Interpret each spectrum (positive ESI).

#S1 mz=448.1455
430.1337=9 C18H24NO11+ (loss of H2O)
300.9670=14
286.0912=10
268.0815=45 C12H14NO6+ (loss of C6H12O6)
250.0703=7
214.7929=33
214.7664=22
210.8394=4
143.0816=26
140.0466=7
127.0384=9 C6H7O3+
125.0704=8
124.0393=100 C6H6NO2+
109.0282=7 C6H5O2+
106.0290=24 C6H4NO+
97.0286=10 C5H5O2+
95.0600=5
85.0285=8 C4H5O2+
81.0452=7
81.0339=9 C5H5O+
78.0341=5 C5H4N+
69.0339=8 C4H5O+
Interpretation: Likely formula C18H25NO12 ([M+H]+, ion C18H26NO12+). Estimated probability 0.94. It comes off at 4.7 min. Energy setting: 40.

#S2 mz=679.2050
679.2057=100 C26H40NaO19+ precursor
518.0796=5
517.0812=4 C18H22NaO16+ (loss of C8H18O3)
509.1461=5
398.0260=5
378.0244=16
377.0374=7 C13H13O13+
365.1042=17 C21H17O6+
363.0908=7 C12H20NaO11+
356.0640=4
356.0185=58
347.0950=15 C12H20NaO10+
300.9767=6
288.9988=4
276.9995=8
275.9952=12
275.0038=15 C9H7O10+
265.9877=5
253.9884=13
250.9639=5
239.9701=5
234.9906=12
233.9932=4
232.9945=18 C7H5O9+
215.9714=7
214.9859=5
214.9643=6 CH4NaO11+
211.9763=17
211.9411=5
209.9626=5
201.0366=6 C6H10NaO6+
196.9557=6
158.9742=6
156.9797=4
144.9581=6
140.0471=4
Interpretation: Likely formula C26H40O19 ([M+Na]+, ion C26H40NaO19+). This ion alone may not settle the call. Estimated probability 0.93. It comes off at 4.7 min. Energy setting: 40.

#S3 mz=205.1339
205.1335=100 C12H17N2O+ precursor
191.9720=2
190.9968=1
177.9568=2
145.9665=1
58.0659=25 C3H8N+ (loss of C9H9NO)
Interpretation: Likely formula C12H16N2O ([M+H]+, ion C12H17N2O+). Estimated probability 0.93. It comes off at 4.7 min. Energy setting: 40.
Structure candidates for C12H16N2O [M+H]+, most likely first: N-Methylcytisine, CN1CC2CC(C1)c1cccc(=O)n1C2 0.49 | other 0.51

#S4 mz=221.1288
221.1284=100 C12H17N2O2+ precursor
160.0757=2 C10H10NO+ (loss of C2H7NO)
148.0757=2 C9H10NO+ (loss of C3H7NO)
104.1074=1
74.0607=1 C3H8NO+ (loss of C9H9NO)
58.0659=27 C3H8N+ (loss of C9H9NO2)
Interpretation: Ion formula C12H17N2O2+; adduct and structure open. Estimated probability 0.94. It comes off at 4.7 min. Energy setting: 40.

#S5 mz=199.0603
199.0592=6 C9H11O5+ precursor
181.0496=6 C9H9O4+ (loss of H2O)
155.0702=27 C8H11O3+ (loss of CO2)
140.0466=100 C7H8O3+•
125.0234=8 C6H5O3+ (loss of C3H6O2)
123.0442=15 C7H7O2+ (loss of C2H4O3)
95.0495=20 C6H7O+ (loss of C3H4O4)
74.0970=6
Interpretation: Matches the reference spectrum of Syringic acid. Formula C9H10O5, ion [M+H]+, structure COc1cc(C(=O)O)cc(OC)c1O. Class: Benzenoids / Benzene and substituted derivatives. It comes off at 4.7 min. Energy setting: 40.

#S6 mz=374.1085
374.1046=23
300.9603=4
216.9911=13
216.9647=5
198.0762=100 C9H12NO4+ (loss of C6H8O6)
180.0655=22 C9H10NO3+ (loss of C6H10O7)
141.0179=10 C6H5O4+
124.0394=91 C6H6NO2+
113.0234=5 C5H5O3+
106.0290=16 C6H4NO+
95.0131=5 C5H3O2+
85.0290=9 C4H5O2+
Interpretation: Ion formula C15H20NO10+; adduct and structure open. Likely class: Organooxygen compounds. Estimated probability 1.00. It comes off at 4.7 min. Energy setting: 40.

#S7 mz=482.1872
482.1908=44 C19H32NO13+ precursor
436.9364=10
353.0667=25
347.1661=10
300.9704=21
300.9145=10
293.8503=10
214.0175=10
213.8841=21
213.8460=68
213.8103=13
181.0619=15
163.0601=29 C6H11O5+
145.0496=44 C6H9O4+
141.0547=73 C7H9O3+
127.0388=33 C6H7O3+
109.0288=73 C6H5O2+
97.0289=23 C5H5O2+
90.0596=12
85.0289=100 C4H5O2+
84.0452=17
69.0340=18 C4H5O+
Interpretation: Likely formula C19H28O13 ([M+NH4]+, ion C19H32NO13+). Estimated probability 0.92. It comes off at 4.7 min. Energy setting: 40.

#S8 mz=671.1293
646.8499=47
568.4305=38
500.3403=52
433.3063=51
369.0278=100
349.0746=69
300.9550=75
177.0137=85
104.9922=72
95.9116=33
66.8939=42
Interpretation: Unassigned. It comes off at 4.8 min. Energy setting: 40.

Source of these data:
Source: Triticum aestivum
Instrument: Thermo Q Exactive HF-X Orbitrap
Extract: 80% methanol
Strain: Zhengmai 7698
Material: grain
Method: positive polarity, C18
Run details: cultivar: ZM7698; chromatography: Reversed phase; Thermo Hypersil GOLD C18 (100 x 2.1mm, 1.9um)
Dataset: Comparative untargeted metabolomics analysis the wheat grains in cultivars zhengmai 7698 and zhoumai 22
